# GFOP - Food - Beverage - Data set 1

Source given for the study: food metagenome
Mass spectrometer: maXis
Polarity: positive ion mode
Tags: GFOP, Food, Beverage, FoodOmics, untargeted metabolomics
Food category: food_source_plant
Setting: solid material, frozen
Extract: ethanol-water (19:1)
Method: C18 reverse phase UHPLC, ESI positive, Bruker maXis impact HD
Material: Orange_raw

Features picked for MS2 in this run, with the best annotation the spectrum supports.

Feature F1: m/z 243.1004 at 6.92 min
strong (>30%): 131.0487 [C9H7O+] 189.0520 [C11H9O3+]
medium (5-30%): 159.0444 213.0545 [C13H9O3+] 173.0579 [C11H9O2+] 103.0539 [C8H7+] 128.0613 185.0578 [C12H9O2+] 175.0360 115.0533 [C9H7+] 117.0694 [C9H9+] 201.0534 [C12H9O3+] 145.0644 [C10H9O+] 147.0443 [C9H7O2+] 155.0848 [C12H11+] 161.0582 [C10H9O2+] 143.0490 [C10H7O+] 197.0562 200.0827 129.0693 [C10H9+] 132.0517 153.0691 [C12H9+] 190.0544 203.0688 [C12H11O3+] 187.0389 [C11H7O3+]
weak (<5%): 141.0662
ID: Composition C15H15O3+; not identified further. Class: Coumarins and derivatives. Confidence 1.00.

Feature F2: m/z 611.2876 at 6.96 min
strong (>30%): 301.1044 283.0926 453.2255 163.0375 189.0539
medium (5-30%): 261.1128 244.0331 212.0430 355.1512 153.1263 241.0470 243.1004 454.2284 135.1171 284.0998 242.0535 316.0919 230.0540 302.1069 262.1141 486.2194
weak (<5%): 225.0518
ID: No confident match or formula.

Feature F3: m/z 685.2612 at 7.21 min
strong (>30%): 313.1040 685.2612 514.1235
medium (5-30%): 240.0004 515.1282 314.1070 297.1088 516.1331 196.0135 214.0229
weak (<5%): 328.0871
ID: No confident match or formula.
